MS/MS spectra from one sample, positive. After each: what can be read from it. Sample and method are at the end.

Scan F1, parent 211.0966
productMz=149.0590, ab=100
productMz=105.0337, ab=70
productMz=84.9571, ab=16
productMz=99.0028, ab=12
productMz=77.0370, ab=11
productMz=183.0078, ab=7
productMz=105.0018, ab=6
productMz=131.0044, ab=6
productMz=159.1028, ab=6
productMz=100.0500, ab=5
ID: Ion C11H15O4+, likely [M+H]+ of C11H14O4; structure open. Class: Benzene and substituted derivatives. Confidence 0.98. Observed at 34 s.
Peak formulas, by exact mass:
- 149.0590 C9H9O2+ (loss of C2H6O2)
- 105.0337 C7H5O+
Chance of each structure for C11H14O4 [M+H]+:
- 2-(2-Hydroxyethoxy)ethyl benzoate, O=C(OCCOCCO)c1ccccc1 (38%)
- 2-(methoxymethoxy)ethyl benzoate, COCOCCOC(=O)c1ccccc1 (20%)
- none of these (42%)

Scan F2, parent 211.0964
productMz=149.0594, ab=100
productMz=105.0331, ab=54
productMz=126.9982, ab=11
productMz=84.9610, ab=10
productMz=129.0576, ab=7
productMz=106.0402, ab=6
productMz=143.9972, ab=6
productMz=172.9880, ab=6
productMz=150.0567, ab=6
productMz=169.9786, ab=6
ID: Ion C11H15O4+, likely [M+H]+ of C11H14O4; structure open. Confidence 0.92. Observed at 102 s.
Peak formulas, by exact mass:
- 149.0594 C9H9O2+ (loss of C2H6O2)
- 105.0331 C7H5O+
Chance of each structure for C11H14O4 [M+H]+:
- 2-(2-Hydroxyethoxy)ethyl benzoate, O=C(OCCOCCO)c1ccccc1 (32%)
- 2-(methoxymethoxy)ethyl benzoate, COCOCCOC(=O)c1ccccc1 (4%)
- none of these (64%)

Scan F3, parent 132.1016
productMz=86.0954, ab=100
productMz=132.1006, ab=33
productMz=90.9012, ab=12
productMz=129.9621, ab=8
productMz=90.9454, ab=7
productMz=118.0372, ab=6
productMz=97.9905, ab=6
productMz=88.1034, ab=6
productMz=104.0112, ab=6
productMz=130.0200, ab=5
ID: Ion C6H14NO2+, likely [M+H]+ of C6H13NO2; structure open. Class: Carboxylic acids and derivatives. Confidence 0.97. Observed at 178 s.
Peak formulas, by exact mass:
- 132.1006 precursor
- 86.0954 C5H12N+ (loss of CH2O2)
Chance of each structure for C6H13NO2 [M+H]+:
- Isoleucine, CCC(C)C(N)C(=O)O (19%)
- Leucine, CC(C)CC(N)C(=O)O (5%)
- none of these (76%)

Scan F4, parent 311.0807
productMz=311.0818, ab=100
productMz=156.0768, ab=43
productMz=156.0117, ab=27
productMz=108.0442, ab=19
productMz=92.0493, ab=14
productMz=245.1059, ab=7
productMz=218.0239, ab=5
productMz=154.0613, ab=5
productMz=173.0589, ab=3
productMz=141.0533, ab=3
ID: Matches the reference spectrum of Sulfadimethoxine. Formula C12H14N4O4S, ion [M+H]+, structure O=S(=O)(Nc1cc(OC)nc(OC)n1)c1ccc(N)cc1. Ambiguous: Sulfadoxine (COc1ncnc(NS(=O)(=O)c2ccc(N)cc2)c1OC) fits too. Belongs to Benzene and substituted derivatives. Observed at 190 s.
Peak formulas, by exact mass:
- 311.0818 precursor
- 218.0239 C6H8N3O4S+ (loss of C6H7N)
- 156.0768 C6H10N3O2+
- 156.0117 C6H6NO2S+
- 154.0613 C6H8N3O2+
- 108.0442 C6H6NO+
- 92.0493 C6H6N+

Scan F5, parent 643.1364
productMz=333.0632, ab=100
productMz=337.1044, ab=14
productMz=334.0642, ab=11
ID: The ion is C24H28N8NaO8S2+. Confidence 0.98. Observed at 192 s.

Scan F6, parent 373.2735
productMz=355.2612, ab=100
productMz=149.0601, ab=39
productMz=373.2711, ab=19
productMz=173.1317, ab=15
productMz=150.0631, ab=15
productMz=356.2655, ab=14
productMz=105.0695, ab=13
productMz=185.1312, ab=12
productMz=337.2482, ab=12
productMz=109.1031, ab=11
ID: The ion is C24H37O3+. Confidence 0.98. Observed at 205 s.
Peak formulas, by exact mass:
- 373.2711 precursor
- 355.2612 C24H35O2+ (loss of H2O)
- 173.1317 C13H17+
- 149.0601 C9H9O2+
- 105.0695 C8H9+

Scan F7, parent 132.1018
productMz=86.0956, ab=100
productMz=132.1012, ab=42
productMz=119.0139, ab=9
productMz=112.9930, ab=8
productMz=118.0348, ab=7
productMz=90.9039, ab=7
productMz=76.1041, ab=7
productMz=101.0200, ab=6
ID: Ion C6H14NO2+, likely [M+H]+ of C6H13NO2; structure open. Class: Carboxylic acids and derivatives. Confidence 0.98. Observed at 217 s.
Peak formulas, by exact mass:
- 132.1012 precursor
- 86.0956 C5H12N+ (loss of CH2O2)
Chance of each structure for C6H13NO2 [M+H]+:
- Isoleucine, CCC(C)C(N)C(=O)O (21%)
- Leucine, CC(C)CC(N)C(=O)O (5%)
- none of these (74%)

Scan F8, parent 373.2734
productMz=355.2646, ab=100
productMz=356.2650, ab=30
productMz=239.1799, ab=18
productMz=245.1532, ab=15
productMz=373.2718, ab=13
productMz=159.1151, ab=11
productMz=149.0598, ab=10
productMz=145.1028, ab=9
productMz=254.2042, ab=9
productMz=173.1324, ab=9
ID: cholic acid, CC(CCC(=O)O)C1CCC2C3C(O)CC4CC(O)CCC4(C)C3CC(O)C12C or a close isomer (C24H40O5, [M+H-2H2O]+). Class: Steroids and steroid derivatives. Confidence 0.95. Observed at 235 s.
Peak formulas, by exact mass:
- 373.2718 precursor
- 355.2646 C24H35O2+ (loss of H2O)
- 245.1532 C16H21O2+
- 239.1799 C18H23+
- 173.1324 C13H17+
- 149.0598 C9H9O2+
Chance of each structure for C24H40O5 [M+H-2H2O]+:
- cholic acid, CC(CCC(=O)O)C1CCC2C3C(O)CC4CC(O)CCC4(C)C3CC(O)C12C (44%)
- avicholic acid, CC(CCC(=O)O)C1C(O)CC2C3C(O)CC4CC(O)CCC4(C)C3CCC21C (6%)
- CC(CCC(=O)O)C1(O)CCC2C3C(O)CC4CC(O)CCC4(C)C3CCC21C (3%)
- CC(CCC(=O)O)C1CC2C3C(O)CC4CC(O)CCC4(C)C3CC(O)C2(C)C1 (3%)
- none of these (44%)

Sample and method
MS platform: maXis
Run type: blank
Dataset: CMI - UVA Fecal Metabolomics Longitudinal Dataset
Tags: CMI, GNPS, Fecal, Metabolomics
MassIVE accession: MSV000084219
